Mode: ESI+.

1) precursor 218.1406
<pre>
(150.078,100) (C6H8N5+)
(162.078,11) (C7H8N5+)
(201.113,4)
(218.141,54) (C11H16N5+ (precursor))
</pre>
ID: Ion C11H16N5+, likely [M+H]+ of C11H15N5; structure open. Retention 3.4 min.
Candidates for C11H15N5 [M+H]+, with the chance of each: 7-methyl-N-(3-methylbut-2-enyl)purin-6-amine, CC(C)=CCNc1ncnc2ncn(C)c12, p=26%; 9-methyl-N-(3-methylbut-2-enyl)purin-6-amine, CC(C)=CCNc1ncnc2c1ncn2C, p=23%; something else, p=51%

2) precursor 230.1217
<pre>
(126.038,14) (C6H8NS+)
(156.048,31) (C7H10NOS+)
(212.111,100) (C11H18NOS+)
(230.121,23) (C11H20NO2S+ (precursor))
</pre>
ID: The ion is C11H20NO2S+. Retention 3.5 min.

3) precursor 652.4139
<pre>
(87.045,15) (C4H7O2+)
(89.061,100) (C4H9O2+)
(131.071,5) (C6H11O3+)
(133.087,68) (C6H13O3+)
(177.113,20) (C8H17O4+)
(635.387,5) (C28H59O15+)
</pre>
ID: C28H58O15, [M+NH4]+: HO-PEG14-OH or an isomer (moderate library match). OCCOCCOCCOCCOCCOCCOCCOCCOCCOCCOCCOCCOCCOCCO. Retention 3.4 min.

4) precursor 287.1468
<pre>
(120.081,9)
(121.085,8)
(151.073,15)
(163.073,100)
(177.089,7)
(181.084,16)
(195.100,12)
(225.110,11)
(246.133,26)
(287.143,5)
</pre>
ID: No confident match or formula. Retention 3.4 min.

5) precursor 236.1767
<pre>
(120.081,3) (C8H10N+)
(176.071,3)
(177.139,68) (C11H17N2+)
(190.160,3)
(194.166,13) (C11H20N3+)
(195.114,27)
(204.067,3)
(218.082,4)
(218.118,3)
(236.177,100) (C13H22N3O+ (precursor))
</pre>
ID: The ion is C13H22N3O+. Retention 3.3 min.

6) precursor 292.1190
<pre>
(97.029,13) (C5H5O2+)
(115.040,10) (C5H7O3+)
(132.045,7) (C8H6NO+)
(132.081,17) (C9H10N+)
(146.061,5) (C9H8NO+)
(160.076,100) (C10H10NO+)
(178.087,35) (C10H12NO2+)
(232.098,10) (C13H14NO3+)
(274.108,22) (C15H16NO4+)
(292.121,14) (C15H18NO5+ (precursor))
</pre>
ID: The ion is C15H18NO5+. Retention 3.3 min.

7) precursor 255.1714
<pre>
(130.123,8) (C7H16NO+)
(163.073,12)
(177.139,24) (C11H17N2+)
(191.155,13) (C12H19N2+)
(193.134,3) (C11H17N2O+)
(207.150,4) (C12H19N2O+)
(219.150,37) (C13H19N2O+)
(227.119,4)
(237.161,26) (C13H21N2O2+)
(255.171,100) (C13H23N2O3+ (precursor))
</pre>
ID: Ion C13H23N2O3+, likely [M+H]+ of C13H22N2O3; structure open. Likely class: Diazines. Retention 3.5 min.

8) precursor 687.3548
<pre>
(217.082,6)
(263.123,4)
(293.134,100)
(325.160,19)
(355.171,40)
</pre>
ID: Ion C24H48N12NaO10+, likely [2M+Na]+ of C12H24N6O5; structure open. Another ion of the same compound would help confirm this. Retention 3.5 min.

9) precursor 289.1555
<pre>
(131.050,5) (C9H7O+)
(146.097,14) (C10H12N+)
(164.108,36) (C10H14NO+)
(172.113,6) (C12H14N+)
(174.092,23) (C11H12NO+)
(198.101,8)
(243.150,31) (C15H19N2O+)
(271.145,100) (C16H19N2O2+)
(289.156,27) (C16H21N2O3+ (precursor))
</pre>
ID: Ion C16H21N2O3+, likely [M+H]+ of C16H20N2O3; structure open. Likely class: Carboxylic acids and derivatives. Retention 3.4 min.
Candidates for C16H20N2O3 [M+H]+, with the chance of each: O=C1C(Cc2ccccc2)N(CCO)C(=O)C2CCCN12 (in silico), p=17%; something else, p=83%

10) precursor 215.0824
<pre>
(140.050,5) (C10H6N+)
(167.061,37) (C11H7N2+)
(169.077,63) (C11H9N2+)
(185.072,100) (C11H9N2O+)
(197.072,84) (C12H9N2O+)
(215.082,86) (C12H11N2O2+ (precursor))
</pre>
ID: Ion C12H11N2O2+, likely [M+H]+ of C12H10N2O2; structure open. Retention 3.5 min.

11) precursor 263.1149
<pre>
(96.045,7) (C5H6NO+)
(115.087,100) (C5H11N2O+)
(124.040,29) (C6H6NO2+)
(149.035,36) (C7H5N2O2+)
</pre>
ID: Ion C12H15N4O3+, likely [M+H]+ of C12H14N4O3; structure open. Retention 3.3 min.
Candidates for C12H14N4O3 [M+H]+, with the chance of each: O=C(NC(=O)c1ccccn1)NC1CCCNC1=O (in silico), p=11%; something else, p=89%

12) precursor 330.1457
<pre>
(82.066,40) (C5H8N+)
(157.077,7) (C10H9N2+)
(158.061,9) (C10H8NO+)
(167.082,9) (C8H11N2O2+)
(175.087,57) (C10H11N2O+)
(179.082,9) (C9H11N2O2+)
(266.130,6) (C16H16N3O+)
(284.140,100) (C16H18N3O2+)
(294.125,26) (C17H16N3O2+)
(312.135,66) (C17H18N3O3+)
</pre>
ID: Ion C17H20N3O4+, likely [M+H]+ of C17H19N3O4; structure open. Retention 3.5 min.

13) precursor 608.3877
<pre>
(87.045,12) (C4H7O2+)
(89.061,100) (C4H9O2+)
(131.071,4)
(133.087,66) (C6H13O3+)
(177.113,18) (C8H17O4+)
(591.361,7)
</pre>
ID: C26H54O14, [M+NH4]+: HO-PEG13-OH or an isomer (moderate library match). OCCOCCOCCOCCOCCOCCOCCOCCOCCOCCOCCOCCOCCO. Retention 3.3 min.

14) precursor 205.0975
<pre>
(94.030,10)
(118.066,10) (C8H8N+)
(120.081,9)
(131.086,5)
(132.081,5) (C9H10N+)
(144.081,10) (C10H10N+)
(146.061,77) (C9H8NO+)
(159.092,9) (C10H11N2+)
(188.071,100) (C11H10NO2+)
(205.098,88) (C11H13N2O2+ (precursor))
</pre>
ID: Formula C11H12N2O2, ion [M+H]+. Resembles Tryptophan (NC(Cc1c[nH]c2ccccc12)C(=O)O) but not peak for peak; possibly an isomer. Could also be O=C(O)CNCc1c[nH]c2ccccc12. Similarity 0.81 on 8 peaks. Retention 3.5 min.

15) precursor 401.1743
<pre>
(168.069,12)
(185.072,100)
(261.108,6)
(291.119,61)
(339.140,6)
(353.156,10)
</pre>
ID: No confident match or formula. Retention 3.4 min.

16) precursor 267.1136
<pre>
(169.077,2) (C11H9N2+)
(185.072,7) (C11H9N2O+)
(207.093,2) (C14H11N2+)
(211.087,9) (C13H11N2O+)
(213.067,2) (C12H9N2O2+)
(221.108,2) (C15H13N2+)
(223.087,35) (C14H11N2O+)
(249.103,12) (C16H13N2O+)
(267.114,100) (C16H15N2O2+ (precursor))
</pre>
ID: The ion is C16H15N2O2+. Retention 3.3 min.

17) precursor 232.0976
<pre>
(130.066,8) (C9H8N+)
(144.081,55) (C10H10N+)
(158.061,6) (C10H8NO+)
(158.097,31) (C11H12N+)
(160.076,14) (C10H10NO+)
(168.081,17) (C12H10N+)
(186.092,28) (C12H12NO+)
(196.076,39) (C13H10NO+)
(214.087,50) (C13H12NO2+)
(232.098,100) (C13H14NO3+ (precursor))
</pre>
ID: Ion C13H14NO3+, likely [M+H]+ of C13H13NO3; structure open. Retention 3.5 min.

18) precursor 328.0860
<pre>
(86.007,13) (C3H4NS+)
(128.017,33) (C5H6NOS+)
(129.996,6) (C4H4NO2S+)
(130.066,5) (C9H8N+)
(165.055,8) (C9H9O3+)
(183.066,6) (C9H11O4+)
(228.049,6) (C13H10NOS+)
(292.065,6) (C14H14NO4S+)
(310.075,22) (C14H16NO5S+)
(328.086,100) (C14H18NO6S+ (precursor))
</pre>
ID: Ion C14H18NO6S+, likely [M+H]+ of C14H17NO6S; structure open. Retention 3.5 min.

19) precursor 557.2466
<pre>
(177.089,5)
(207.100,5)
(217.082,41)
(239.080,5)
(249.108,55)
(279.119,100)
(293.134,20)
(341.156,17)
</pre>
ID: Not annotated. Retention 3.4 min.

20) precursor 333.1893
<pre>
(163.073,100) (C6H7N6+)
(177.089,11) (C7H9N6+)
(195.100,21)
(207.100,8) (C7H15N2O5+)
(209.115,9) (C7H17N2O5+)
(225.110,5)
(239.126,42) (C9H15N6O2+)
</pre>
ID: Ion C12H25N6O5+, likely [M+H]+ of C12H24N6O5; structure open. Retention 3.5 min.
Candidates for C12H24N6O5 [M+H]+, with the chance of each: COCN(COC)c1nc(NCO)nc(N(COC)COC)n1, p=47%; COCNc1nc(N(CO)COC)nc(N(COC)COC)n1, p=30%; something else, p=23%

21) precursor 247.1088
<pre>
(130.066,32) (C9H8N+ indolylmethyl (quinolinium))
(132.081,10) (C9H10N+)
(146.061,22) (C9H8NO+)
(159.092,89) (C10H11N2+ tryptophan immonium)
(170.061,11) (C11H8NO+)
(187.087,15) (C11H11N2O+)
(188.071,100) (C11H10NO2+)
(201.103,73) (C12H13N2O+)
(205.098,20) (C11H13N2O2+)
(229.098,8) (C13H13N2O2+)
</pre>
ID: N-Acetyltryptophan, C13H14N2O3, [M+H]+, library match (level 2). SMILES CC(=O)NC(Cc1c[nH]c2ccccc12)C(=O)O. Retention 3.5 min.

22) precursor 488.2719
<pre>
(89.061,84) (C4H9O2+)
(99.045,38) (C5H7O2+)
(133.087,62) (C6H13O3+)
(140.069,33)
(145.050,100) (C6H9O4+)
(189.076,24) (C8H13O5+)
(233.103,30) (C10H17O6+)
(277.128,15)
(371.229,15) (C16H35O9+)
(453.233,16)
</pre>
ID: Ion C20H42NO12+, likely [M+NH4]+ of C20H38O12; structure open. Retention 3.3 min.
Candidates for C20H38O12 [M+NH4]+, with the chance of each: O=C(O)CCC(=O)OCCOCCOCCOCCOCCOCCOCCOCCO (in silico), p=19%; something else, p=81%

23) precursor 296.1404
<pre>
(82.066,60) (C5H8N+)
(130.066,75) (C9H8N+)
(132.081,10) (C9H10N+)
(137.071,100) (C7H9N2O+)
(159.092,62) (C10H11N2+)
(167.082,30) (C8H11N2O2+)
(223.124,11) (C15H15N2+)
(250.134,23) (C16H16N3+)
(268.145,78) (C16H18N3O+)
(296.140,19) (C17H18N3O2+ (precursor))
</pre>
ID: Ion C17H18N3O2+, likely [M+H]+ of C17H17N3O2; structure open. Retention 3.5 min.

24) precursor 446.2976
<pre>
(87.045,6) (C4H7O2+)
(89.061,87) (C4H9O2+)
(103.076,100) (C5H11O2+)
(133.087,62) (C6H13O3+)
(147.102,41) (C7H15O3+)
(172.077,5) (C11H10NO+)
(177.113,19) (C8H17O4+)
(320.141,6)
(429.271,25) (C19H41O10+)
</pre>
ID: Ion C19H44NO10+, likely [M+NH4]+ of C19H40O10; structure open. Likely class: Organooxygen compounds. Retention 3.3 min.
Candidates for C19H40O10 [M+NH4]+, with the chance of each: nonaethylene glycol monomethyl ether, COCCOCCOCCOCCOCCOCCOCCOCCOCCO, p=50%; something else, p=50%

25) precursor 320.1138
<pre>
(97.029,24) (C5H5O2+)
(132.081,14) (C9H10N+)
(160.076,100) (C10H10NO+)
(163.073,21)
(164.078,21)
(178.087,38) (C10H12NO2+)
(226.113,16)
(256.098,15) (C15H14NO3+)
(274.108,11) (C15H16NO4+)
(320.114,70) (C16H18NO6+ (precursor))
</pre>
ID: Ion C16H18NO6+, likely [M+H]+ of C16H17NO6; structure open. Retention 3.3 min.

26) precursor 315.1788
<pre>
(163.073,100) (C6H7N6+)
(177.089,13)
(209.115,9) (C8H13N6O+)
(239.126,14) (C9H15N6O2+)
</pre>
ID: The ion is C12H23N6O4+. Another ion of the same compound would help confirm this. Retention 3.5 min.

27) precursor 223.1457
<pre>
(82.066,100) (C5H8N+)
(84.082,10) (C5H10N+)
(86.097,19) (C5H12N+)
(167.155,6) (C10H19N2+)
(177.139,21) (C11H17N2+)
(178.087,4) (C10H12NO2+)
(195.150,71) (C11H19N2O+)
(205.135,12) (C12H17N2O+)
(223.147,54) (C12H19N2O2+ (precursor))
</pre>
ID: The ion is C12H19N2O2+. Likely class: Carboxylic acids and derivatives. Retention 3.4 min.

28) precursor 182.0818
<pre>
(118.066,100) (C8H8N+)
(146.061,18) (C9H8NO+)
(164.071,62) (C9H10NO2+)
(182.082,15) (C9H12NO3+ (precursor))
</pre>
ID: Ion C9H12NO3+, likely [M+H]+ of C9H11NO3; structure open. Retention 3.5 min.
Candidates for C9H11NO3 [M+H]+, with the chance of each: Threo-3-Phenylserine, NC(C(=O)O)C(O)c1ccccc1, p=13%; something else, p=87%

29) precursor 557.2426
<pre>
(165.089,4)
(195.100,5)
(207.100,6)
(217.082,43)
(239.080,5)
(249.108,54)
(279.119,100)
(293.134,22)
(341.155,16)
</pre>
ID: No confident match or formula. Retention 3.4 min.

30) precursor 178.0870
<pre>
(118.066,12) (C8H8N+)
(132.045,16) (C8H6NO+)
(132.081,34) (C9H10N+)
(136.076,19) (C8H10NO+)
(142.066,5) (C10H8N+)
(160.076,100) (C10H10NO+)
(161.084,7)
(178.087,67) (C10H12NO2+ (precursor))
</pre>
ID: The ion is C10H12NO2+. May be an in-source fragment of scan 25. Retention 3.3 min.

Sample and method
Sample origin: Epicoccum nigrum
Mass spectrometer: Q Exactive
Preparation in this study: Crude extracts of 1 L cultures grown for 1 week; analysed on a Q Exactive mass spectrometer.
Material: crude extract of culture
Time: 1 week
Strain: cf0051
Setting: dark
Title: Florida Citrus Strains crude extracts - 02212020
Tags: citrus
Accession: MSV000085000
